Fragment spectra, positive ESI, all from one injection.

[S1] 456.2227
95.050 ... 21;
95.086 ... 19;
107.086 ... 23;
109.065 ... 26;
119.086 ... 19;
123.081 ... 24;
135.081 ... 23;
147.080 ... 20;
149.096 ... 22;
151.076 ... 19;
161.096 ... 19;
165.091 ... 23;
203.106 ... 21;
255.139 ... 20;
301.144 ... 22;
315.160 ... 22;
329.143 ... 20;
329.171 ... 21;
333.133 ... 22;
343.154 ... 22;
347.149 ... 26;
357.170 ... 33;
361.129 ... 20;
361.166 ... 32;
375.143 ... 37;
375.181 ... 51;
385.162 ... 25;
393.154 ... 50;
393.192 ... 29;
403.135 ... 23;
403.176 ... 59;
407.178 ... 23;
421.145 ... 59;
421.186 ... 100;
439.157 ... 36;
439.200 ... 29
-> Ion C22H34NO9+, likely [M+NH4]+ of C22H30O9; structure open. Estimated probability 0.93. tR 6.0 min.
Fragment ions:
  95.050 = C6H7O+
  95.086 = C7H11+
  107.086 = C8H11+
  109.065 = C7H9O+
  119.086 = C9H11+
  147.080 = C10H11O+
  149.096 = C10H13O+
  151.076 = C9H11O2+
  165.091 = C10H13O2+
  203.106 = C13H15O2+
  315.160 = C19H23O4+
  343.154 = C20H23O5+
  347.149 = C19H23O6+
  357.170 = C21H25O5+
  361.129 = C19H21O7+
  361.166 = C20H25O6+
  375.181 = C21H27O6+
  393.154 = C20H25O8+
  393.192 = C21H29O7+
  403.176 = C22H27O7+
  421.186 = C22H29O8+

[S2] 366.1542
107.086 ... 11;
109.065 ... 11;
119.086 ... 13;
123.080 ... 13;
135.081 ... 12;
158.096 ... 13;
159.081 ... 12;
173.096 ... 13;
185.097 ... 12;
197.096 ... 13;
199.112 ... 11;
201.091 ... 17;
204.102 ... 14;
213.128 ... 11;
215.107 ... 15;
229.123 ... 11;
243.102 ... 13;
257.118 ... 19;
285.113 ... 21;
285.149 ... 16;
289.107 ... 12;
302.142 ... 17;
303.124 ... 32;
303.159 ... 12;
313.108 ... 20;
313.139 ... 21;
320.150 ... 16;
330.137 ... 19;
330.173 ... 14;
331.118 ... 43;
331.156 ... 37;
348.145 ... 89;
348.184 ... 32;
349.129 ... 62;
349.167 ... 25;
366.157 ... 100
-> The ion is C18H24NO7+. Estimated probability 1.00. tR 4.1 min.
Fragment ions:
  107.086 = C8H11+
  109.065 = C7H9O+
  119.086 = C9H11+
  158.096 = C11H12N+
  159.081 = C11H11O+
  185.097 = C13H13O+
  197.096 = C14H13O+
  199.112 = C14H15O+
  201.091 = C13H13O2+
  204.102 = C12H14NO2+
  213.128 = C15H17O+
  215.107 = C14H15O2+
  229.123 = C15H17O2+
  243.102 = C15H15O3+
  257.118 = C16H17O3+
  285.113 = C17H17O4+
  289.107 = C16H17O5+
  313.108 = C18H17O5+
  320.150 = C17H22NO5+
  331.118 = C18H19O6+
  348.145 = C18H22NO6+
  366.157 = precursor

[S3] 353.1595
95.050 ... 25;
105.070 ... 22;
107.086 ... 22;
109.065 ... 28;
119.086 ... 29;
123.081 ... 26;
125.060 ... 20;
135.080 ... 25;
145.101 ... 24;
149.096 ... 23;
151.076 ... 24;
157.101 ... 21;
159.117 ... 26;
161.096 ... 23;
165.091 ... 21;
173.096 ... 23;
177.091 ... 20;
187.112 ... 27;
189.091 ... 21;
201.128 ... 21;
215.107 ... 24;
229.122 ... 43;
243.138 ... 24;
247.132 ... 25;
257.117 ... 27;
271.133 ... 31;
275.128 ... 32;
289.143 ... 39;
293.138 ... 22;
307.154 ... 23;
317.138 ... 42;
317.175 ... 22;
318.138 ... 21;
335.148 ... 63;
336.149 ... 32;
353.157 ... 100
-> Unknown. tR 5.3 min.

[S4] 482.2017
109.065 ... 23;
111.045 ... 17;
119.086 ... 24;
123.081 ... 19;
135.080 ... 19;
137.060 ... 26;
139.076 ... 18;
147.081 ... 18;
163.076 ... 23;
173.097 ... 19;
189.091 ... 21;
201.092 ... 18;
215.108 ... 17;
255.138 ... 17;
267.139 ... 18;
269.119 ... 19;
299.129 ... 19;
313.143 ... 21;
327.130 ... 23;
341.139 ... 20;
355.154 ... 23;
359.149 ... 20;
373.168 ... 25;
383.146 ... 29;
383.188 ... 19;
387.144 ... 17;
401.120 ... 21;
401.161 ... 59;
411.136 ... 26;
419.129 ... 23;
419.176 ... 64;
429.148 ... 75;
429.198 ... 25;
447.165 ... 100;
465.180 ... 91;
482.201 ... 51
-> The ion is C23H32NO10+. Estimated probability 0.91. tR 4.9 min.
Fragment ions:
  109.065 = C7H9O+
  111.045 = C6H7O2+
  119.086 = C9H11+
  137.060 = C8H9O2+
  139.076 = C8H11O2+
  147.081 = C10H11O+
  163.076 = C10H11O2+
  189.091 = C12H13O2+
  201.092 = C13H13O2+
  215.108 = C14H15O2+
  255.138 = C17H19O2+
  267.139 = C18H19O2+
  269.119 = C20H15N+•
  313.143 = C19H21O4+
  327.130 = C12H23O10+
  341.139 = C20H21O5+
  355.154 = C21H23O5+
  359.149 = C20H23O6+
  387.144 = C21H23O7+
  401.161 = C22H25O7+
  429.198 = C20H31NO9+•
  447.165 = C23H27O9+
  482.201 = precursor

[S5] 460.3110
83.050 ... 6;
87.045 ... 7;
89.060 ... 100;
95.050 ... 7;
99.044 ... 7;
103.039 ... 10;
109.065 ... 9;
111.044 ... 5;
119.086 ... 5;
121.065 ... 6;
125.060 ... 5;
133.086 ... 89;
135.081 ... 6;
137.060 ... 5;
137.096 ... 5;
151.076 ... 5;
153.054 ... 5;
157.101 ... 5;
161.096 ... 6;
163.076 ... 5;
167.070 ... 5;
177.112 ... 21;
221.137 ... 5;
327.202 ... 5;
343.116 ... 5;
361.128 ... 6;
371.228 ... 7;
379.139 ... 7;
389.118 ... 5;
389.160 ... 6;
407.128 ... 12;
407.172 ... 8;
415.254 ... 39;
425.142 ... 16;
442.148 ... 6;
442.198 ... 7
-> Ion C20H46NO10+, likely [M+NH4]+ of C20H42O10; structure open. Likely class: Organooxygen compounds. Estimated probability 0.90. tR 3.8 min.
Fragment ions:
  83.050 = C5H7O+
  87.045 = C4H7O2+
  89.060 = C4H9O2+
  95.050 = C6H7O+
  99.044 = C5H7O2+
  103.039 = C4H7O3+
  109.065 = C7H9O+
  111.044 = C6H7O2+
  119.086 = C9H11+
  121.065 = C8H9O+
  125.060 = C7H9O2+
  137.060 = C8H9O2+
  137.096 = C9H13O+
  151.076 = C9H11O2+
  153.054 = C8H9O3+
  157.101 = C12H13+
  163.076 = C10H11O2+
  167.070 = C9H11O3+
  177.112 = C8H17O4+
  327.202 = C14H31O8+
  371.228 = C16H35O9+
  415.254 = C18H39O10+

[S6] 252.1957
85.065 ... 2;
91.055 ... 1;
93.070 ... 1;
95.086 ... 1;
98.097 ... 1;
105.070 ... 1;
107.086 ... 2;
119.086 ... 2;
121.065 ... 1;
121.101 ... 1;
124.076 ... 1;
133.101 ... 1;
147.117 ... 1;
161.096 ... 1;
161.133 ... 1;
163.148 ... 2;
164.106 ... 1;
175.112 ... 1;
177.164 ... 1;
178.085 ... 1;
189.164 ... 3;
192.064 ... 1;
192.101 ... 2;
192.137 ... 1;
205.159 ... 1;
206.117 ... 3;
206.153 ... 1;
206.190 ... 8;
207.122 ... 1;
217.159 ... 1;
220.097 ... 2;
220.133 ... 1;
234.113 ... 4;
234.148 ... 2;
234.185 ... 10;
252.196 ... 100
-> The ion is C15H26NO2+. Estimated probability 1.00. tR 4.3 min.
Fragment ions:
  85.065 = C5H9O+
  91.055 = C7H7+
  93.070 = C7H9+
  95.086 = C7H11+
  98.097 = C6H12N+
  105.070 = C8H9+
  107.086 = C8H11+
  119.086 = C9H11+
  121.065 = C8H9O+
  124.076 = C7H10NO+
  147.117 = C11H15+
  161.133 = C12H17+
  163.148 = C12H19+
  175.112 = C12H15O+
  177.164 = C13H21+
  189.164 = C14H21+
  205.159 = C14H21O+
  206.190 = C14H24N+
  217.159 = C15H21O+
  234.185 = C15H24NO+
  252.196 = precursor

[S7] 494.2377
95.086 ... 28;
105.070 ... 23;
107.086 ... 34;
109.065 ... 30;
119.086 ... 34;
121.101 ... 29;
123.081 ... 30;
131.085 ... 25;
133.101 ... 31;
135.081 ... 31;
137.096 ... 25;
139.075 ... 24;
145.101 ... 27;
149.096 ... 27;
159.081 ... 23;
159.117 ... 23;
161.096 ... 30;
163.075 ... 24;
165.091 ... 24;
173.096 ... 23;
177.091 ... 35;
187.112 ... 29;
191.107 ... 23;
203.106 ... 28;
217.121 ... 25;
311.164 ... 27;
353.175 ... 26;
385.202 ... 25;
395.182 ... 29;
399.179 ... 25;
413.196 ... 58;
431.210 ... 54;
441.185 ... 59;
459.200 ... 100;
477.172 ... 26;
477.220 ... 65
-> Ion C25H36NO9+, likely [M+NH4]+ of C25H32O9; structure open. Estimated probability 0.96. tR 6.8 min.
Fragment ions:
  95.086 = C7H11+
  105.070 = C8H9+
  107.086 = C8H11+
  109.065 = C7H9O+
  119.086 = C9H11+
  131.085 = C10H11+
  137.096 = C9H13O+
  139.075 = C8H11O2+
  149.096 = C10H13O+
  159.081 = C11H11O+
  159.117 = C12H15+
  163.075 = C10H11O2+
  165.091 = C10H13O2+
  177.091 = C11H13O2+
  187.112 = C13H15O+
  191.107 = C12H15O2+
  203.106 = C13H15O2+
  217.121 = C14H17O2+
  311.164 = C20H23O3+
  353.175 = C22H25O4+
  413.196 = C24H29O6+
  459.200 = C25H31O8+

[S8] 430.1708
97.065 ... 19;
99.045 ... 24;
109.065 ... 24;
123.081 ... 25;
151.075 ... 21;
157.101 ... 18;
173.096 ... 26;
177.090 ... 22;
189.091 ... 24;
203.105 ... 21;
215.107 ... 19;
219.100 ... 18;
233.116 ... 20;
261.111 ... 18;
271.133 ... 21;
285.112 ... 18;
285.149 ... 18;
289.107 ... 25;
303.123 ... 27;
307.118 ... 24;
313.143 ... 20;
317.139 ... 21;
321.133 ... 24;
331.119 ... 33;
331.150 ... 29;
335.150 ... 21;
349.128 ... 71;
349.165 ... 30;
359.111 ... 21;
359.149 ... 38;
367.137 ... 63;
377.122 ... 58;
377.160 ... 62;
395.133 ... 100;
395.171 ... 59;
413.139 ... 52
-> Ion C19H28NO10+, likely [M+NH4]+ of C19H24O10; structure open. Estimated probability 0.92. tR 4.1 min.
Fragment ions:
  97.065 = C6H9O+
  99.045 = C5H7O2+
  109.065 = C7H9O+
  151.075 = C9H11O2+
  157.101 = C12H13+
  177.090 = C11H13O2+
  189.091 = C12H13O2+
  215.107 = C14H15O2+
  233.116 = C14H17O3+
  271.133 = C17H19O3+
  285.112 = C17H17O4+
  285.149 = C18H21O3+
  289.107 = C16H17O5+
  303.123 = C17H19O5+
  307.118 = C16H19O6+
  317.139 = C18H21O5+
  321.133 = C17H21O6+
  335.150 = C18H23O6+
  349.128 = C18H21O7+
  395.133 = C19H23O9+

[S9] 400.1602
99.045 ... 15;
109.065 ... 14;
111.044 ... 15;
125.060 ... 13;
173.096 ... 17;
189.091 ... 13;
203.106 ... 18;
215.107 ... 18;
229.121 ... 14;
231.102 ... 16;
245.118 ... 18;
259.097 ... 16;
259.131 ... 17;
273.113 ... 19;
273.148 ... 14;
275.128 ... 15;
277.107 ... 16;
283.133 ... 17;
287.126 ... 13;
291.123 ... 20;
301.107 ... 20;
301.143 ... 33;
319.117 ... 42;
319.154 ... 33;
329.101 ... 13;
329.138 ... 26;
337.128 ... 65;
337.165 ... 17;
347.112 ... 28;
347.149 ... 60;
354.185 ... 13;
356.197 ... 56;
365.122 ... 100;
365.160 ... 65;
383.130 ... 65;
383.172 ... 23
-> Ion C18H26NO9+, likely [M+NH4]+ of C18H22O9; structure open. Estimated probability 0.96. tR 3.8 min.
Fragment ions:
  99.045 = C5H7O2+
  109.065 = C7H9O+
  111.044 = C6H7O2+
  125.060 = C7H9O2+
  189.091 = C12H13O2+
  203.106 = C13H15O2+
  215.107 = C14H15O2+
  231.102 = C14H15O3+
  245.118 = C15H17O3+
  259.097 = C15H15O4+
  273.113 = C16H17O4+
  273.148 = C17H21O3+
  275.128 = C16H19O4+
  277.107 = C15H17O5+
  291.123 = C16H19O5+
  301.107 = C17H17O5+
  319.117 = C17H19O6+
  329.101 = C18H17O6+
  337.128 = C17H21O7+
  347.112 = C18H19O7+
  365.122 = C18H21O8+

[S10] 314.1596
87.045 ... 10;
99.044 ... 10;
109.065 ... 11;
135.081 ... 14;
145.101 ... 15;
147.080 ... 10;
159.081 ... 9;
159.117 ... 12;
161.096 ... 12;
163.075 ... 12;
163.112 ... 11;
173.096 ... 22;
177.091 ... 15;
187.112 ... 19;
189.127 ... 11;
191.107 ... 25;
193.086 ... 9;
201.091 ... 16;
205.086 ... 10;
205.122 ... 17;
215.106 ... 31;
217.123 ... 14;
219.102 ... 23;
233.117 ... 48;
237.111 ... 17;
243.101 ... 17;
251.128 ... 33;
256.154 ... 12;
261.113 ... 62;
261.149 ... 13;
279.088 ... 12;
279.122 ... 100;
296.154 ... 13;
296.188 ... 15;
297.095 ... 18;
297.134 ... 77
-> Ion C15H24NO6+, likely [M+NH4]+ of C15H20O6; structure open. Estimated probability 0.97. tR 3.9 min.
Fragment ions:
  87.045 = C4H7O2+
  99.044 = C5H7O2+
  109.065 = C7H9O+
  147.080 = C10H11O+
  159.081 = C11H11O+
  159.117 = C12H15+
  163.075 = C10H11O2+
  163.112 = C11H15O+
  177.091 = C11H13O2+
  187.112 = C13H15O+
  189.127 = C13H17O+
  191.107 = C12H15O2+
  193.086 = C11H13O3+
  201.091 = C13H13O2+
  205.086 = C12H13O3+
  205.122 = C13H17O2+
  215.106 = C14H15O2+
  217.123 = C14H17O2+
  219.102 = C13H15O3+
  233.117 = C14H17O3+
  243.101 = C15H15O3+
  251.128 = C14H19O4+
  256.154 = C13H22NO4+
  261.113 = C15H17O4+
  279.122 = C15H19O5+
  297.134 = C15H21O6+

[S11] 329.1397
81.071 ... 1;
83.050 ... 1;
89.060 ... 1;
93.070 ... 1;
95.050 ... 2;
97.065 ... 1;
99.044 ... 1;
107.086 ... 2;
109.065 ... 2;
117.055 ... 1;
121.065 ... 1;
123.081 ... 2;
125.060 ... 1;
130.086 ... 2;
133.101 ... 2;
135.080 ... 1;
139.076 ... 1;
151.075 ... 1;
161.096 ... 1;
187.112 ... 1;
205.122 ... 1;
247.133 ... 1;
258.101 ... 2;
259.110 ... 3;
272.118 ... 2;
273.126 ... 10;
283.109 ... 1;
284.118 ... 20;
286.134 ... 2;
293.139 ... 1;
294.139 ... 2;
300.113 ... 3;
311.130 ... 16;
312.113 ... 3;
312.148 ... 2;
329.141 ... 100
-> Ion formula probably C20H17N4O+. Estimated probability 0.83. tR 3.9 min.
Fragment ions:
  81.071 = C6H9+
  83.050 = C5H7O+
  93.070 = C7H9+
  95.050 = C6H7O+
  97.065 = C6H9O+
  107.086 = C8H11+
  109.065 = C7H9O+
  121.065 = C8H9O+
  259.110 = C17H13N3+•
  272.118 = C18H14N3+
  273.126 = C18H15N3+•
  284.118 = C19H14N3+
  286.134 = C19H16N3+
  300.113 = C19H14N3O+
  311.130 = C20H15N4+
  312.113 = C20H14N3O+
  329.141 = precursor

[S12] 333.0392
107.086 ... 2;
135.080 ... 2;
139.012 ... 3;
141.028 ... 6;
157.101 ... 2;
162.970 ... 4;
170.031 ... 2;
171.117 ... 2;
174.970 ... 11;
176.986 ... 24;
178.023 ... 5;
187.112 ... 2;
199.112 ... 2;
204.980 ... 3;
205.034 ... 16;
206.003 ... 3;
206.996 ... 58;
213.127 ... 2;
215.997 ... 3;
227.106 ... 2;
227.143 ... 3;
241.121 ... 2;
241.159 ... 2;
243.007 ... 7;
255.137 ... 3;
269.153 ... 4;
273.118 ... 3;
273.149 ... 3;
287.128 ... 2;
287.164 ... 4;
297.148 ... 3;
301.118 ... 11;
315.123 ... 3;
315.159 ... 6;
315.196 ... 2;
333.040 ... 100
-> No annotation. tR 6.3 min.

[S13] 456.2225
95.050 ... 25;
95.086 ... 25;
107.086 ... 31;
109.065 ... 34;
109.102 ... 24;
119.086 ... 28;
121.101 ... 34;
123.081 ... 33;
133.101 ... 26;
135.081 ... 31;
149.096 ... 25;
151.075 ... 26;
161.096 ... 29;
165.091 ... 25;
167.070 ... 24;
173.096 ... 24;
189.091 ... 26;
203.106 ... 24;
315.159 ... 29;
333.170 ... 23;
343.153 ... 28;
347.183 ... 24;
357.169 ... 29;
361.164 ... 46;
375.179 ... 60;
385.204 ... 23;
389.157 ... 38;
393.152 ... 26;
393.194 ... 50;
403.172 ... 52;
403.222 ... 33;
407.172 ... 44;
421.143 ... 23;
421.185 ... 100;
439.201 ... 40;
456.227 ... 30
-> Ion C22H34NO9+, likely [M+NH4]+ of C22H30O9; structure open. Estimated probability 0.94. tR 6.8 min.
Fragment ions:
  95.050 = C6H7O+
  95.086 = C7H11+
  107.086 = C8H11+
  109.065 = C7H9O+
  109.102 = C8H13+
  119.086 = C9H11+
  149.096 = C10H13O+
  151.075 = C9H11O2+
  165.091 = C10H13O2+
  167.070 = C9H11O3+
  189.091 = C12H13O2+
  203.106 = C13H15O2+
  315.159 = C19H23O4+
  333.170 = C19H25O5+
  343.153 = C20H23O5+
  357.169 = C21H25O5+
  361.164 = C20H25O6+
  375.179 = C21H27O6+
  421.185 = C22H29O8+
  456.227 = precursor

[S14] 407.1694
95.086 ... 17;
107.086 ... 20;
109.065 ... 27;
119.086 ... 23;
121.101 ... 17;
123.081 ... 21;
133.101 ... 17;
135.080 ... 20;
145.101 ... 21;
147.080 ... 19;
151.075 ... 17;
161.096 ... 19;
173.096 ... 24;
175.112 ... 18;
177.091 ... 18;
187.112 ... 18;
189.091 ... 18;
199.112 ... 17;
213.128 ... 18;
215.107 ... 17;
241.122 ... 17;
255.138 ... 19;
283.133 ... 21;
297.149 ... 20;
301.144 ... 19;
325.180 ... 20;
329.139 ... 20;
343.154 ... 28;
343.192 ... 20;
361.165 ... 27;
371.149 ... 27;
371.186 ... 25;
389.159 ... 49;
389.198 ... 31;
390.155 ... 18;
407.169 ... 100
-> The ion is C21H27O8+. Estimated probability 0.99. tR 5.9 min.
Fragment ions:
  95.086 = C7H11+
  107.086 = C8H11+
  109.065 = C7H9O+
  119.086 = C9H11+
  147.080 = C10H11O+
  151.075 = C9H11O2+
  175.112 = C12H15O+
  177.091 = C11H13O2+
  187.112 = C13H15O+
  189.091 = C12H13O2+
  199.112 = C14H15O+
  213.128 = C15H17O+
  215.107 = C14H15O2+
  241.122 = C16H17O2+
  255.138 = C17H19O2+
  283.133 = C18H19O3+
  297.149 = C19H21O3+
  301.144 = C18H21O4+
  329.139 = C19H21O5+
  343.154 = C20H23O5+
  361.165 = C20H25O6+
  371.149 = C21H23O6+
  389.159 = C21H25O7+
  407.169 = precursor

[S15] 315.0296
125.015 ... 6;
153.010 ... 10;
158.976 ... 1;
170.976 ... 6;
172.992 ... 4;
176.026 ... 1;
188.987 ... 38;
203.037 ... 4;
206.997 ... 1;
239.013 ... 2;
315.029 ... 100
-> Ion C13H13Cl2N2O3+, likely [M+H]+ of C13H12Cl2N2O3; structure open. Likely class: Benzene and substituted derivatives. Estimated probability 0.98. tR 5.3 min.
Chance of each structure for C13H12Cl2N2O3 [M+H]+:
  O=C(CO)OC(Cn1ccnc1)c1ccc(Cl)cc1Cl (in silico) (0.17)
  2-[1-(2,4-dichlorophenyl)-2-imidazol-1-ylethoxy]acetic acid, O=C(O)COC(Cn1ccnc1)c1ccc(Cl)cc1Cl (0.08)
  other (0.75)
Fragment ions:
  125.015 = C7H6Cl+
  153.010 = C8H6ClO+
  170.976 = C8H5Cl2+
  172.992 = C8H7Cl2+
  188.987 = C8H7Cl2O+
  203.037 = C11H8ClN2+
  239.013 = C11H9Cl2N2+
  315.029 = precursor

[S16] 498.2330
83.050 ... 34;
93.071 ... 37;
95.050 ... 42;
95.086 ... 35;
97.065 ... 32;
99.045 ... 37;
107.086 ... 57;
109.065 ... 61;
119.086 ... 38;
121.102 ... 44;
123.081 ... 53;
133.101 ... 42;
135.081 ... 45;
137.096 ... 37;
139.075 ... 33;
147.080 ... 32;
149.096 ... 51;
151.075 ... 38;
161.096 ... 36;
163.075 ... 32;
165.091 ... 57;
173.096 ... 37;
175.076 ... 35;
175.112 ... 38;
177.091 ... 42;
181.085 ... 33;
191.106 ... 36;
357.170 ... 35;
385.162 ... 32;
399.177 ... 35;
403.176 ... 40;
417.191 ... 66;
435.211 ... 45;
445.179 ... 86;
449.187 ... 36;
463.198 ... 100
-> The ion is C24H36NO10+. Estimated probability 1.00. tR 6.6 min.
Fragment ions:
  83.050 = C5H7O+
  93.071 = C7H9+
  95.050 = C6H7O+
  95.086 = C7H11+
  97.065 = C6H9O+
  99.045 = C5H7O2+
  107.086 = C8H11+
  109.065 = C7H9O+
  119.086 = C9H11+
  137.096 = C9H13O+
  139.075 = C8H11O2+
  147.080 = C10H11O+
  149.096 = C10H13O+
  151.075 = C9H11O2+
  163.075 = C10H11O2+
  165.091 = C10H13O2+
  175.076 = C11H11O2+
  175.112 = C12H15O+
  177.091 = C11H13O2+
  181.085 = C10H13O3+
  191.106 = C12H15O2+
  357.170 = C21H25O5+
  403.176 = C22H27O7+
  417.191 = C23H29O7+
  435.211 = C19H33NO10+•
  463.198 = C24H31O9+

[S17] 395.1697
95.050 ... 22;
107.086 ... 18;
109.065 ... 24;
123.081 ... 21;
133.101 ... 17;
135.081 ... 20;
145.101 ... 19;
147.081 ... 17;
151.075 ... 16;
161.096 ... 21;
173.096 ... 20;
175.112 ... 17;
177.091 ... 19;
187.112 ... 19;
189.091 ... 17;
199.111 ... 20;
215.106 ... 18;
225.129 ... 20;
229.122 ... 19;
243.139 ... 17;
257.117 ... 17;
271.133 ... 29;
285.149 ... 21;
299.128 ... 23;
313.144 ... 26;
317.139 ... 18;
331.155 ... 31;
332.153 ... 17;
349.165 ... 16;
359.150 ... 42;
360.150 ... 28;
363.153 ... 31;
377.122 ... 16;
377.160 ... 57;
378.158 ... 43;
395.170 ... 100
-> The ion is C20H27O8+. Estimated probability 1.00. tR 4.9 min.
Fragment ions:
  95.050 = C6H7O+
  107.086 = C8H11+
  109.065 = C7H9O+
  147.081 = C10H11O+
  151.075 = C9H11O2+
  175.112 = C12H15O+
  177.091 = C11H13O2+
  187.112 = C13H15O+
  189.091 = C12H13O2+
  199.111 = C14H15O+
  229.122 = C15H17O2+
  243.139 = C16H19O2+
  257.117 = C16H17O3+
  271.133 = C17H19O3+
  285.149 = C18H21O3+
  299.128 = C18H19O4+
  313.144 = C19H21O4+
  317.139 = C18H21O5+
  331.155 = C19H23O5+
  349.165 = C19H25O6+
  359.150 = C20H23O6+
  377.160 = C20H25O7+
  395.170 = precursor

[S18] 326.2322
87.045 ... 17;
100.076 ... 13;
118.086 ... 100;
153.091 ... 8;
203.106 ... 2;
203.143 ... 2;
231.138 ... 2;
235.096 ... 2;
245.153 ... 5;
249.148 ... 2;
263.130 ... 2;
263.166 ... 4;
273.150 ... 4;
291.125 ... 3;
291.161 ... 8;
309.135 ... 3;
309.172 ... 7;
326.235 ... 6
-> The ion is C18H32NO4+. Estimated probability 0.99. tR 6.9 min.
Fragment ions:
  87.045 = C4H7O2+
  100.076 = C5H10NO+
  118.086 = C5H12NO2+
  153.091 = C9H13O2+
  245.153 = C16H21O2+
  326.235 = precursor

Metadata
Source given for the study: environmental samples
Mass spectrometer: Q Exactive
Preparation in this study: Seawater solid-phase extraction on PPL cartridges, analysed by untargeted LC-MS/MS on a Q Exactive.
Material: coastal sea water DOM
Extract: PPL solid-phase extraction
Project: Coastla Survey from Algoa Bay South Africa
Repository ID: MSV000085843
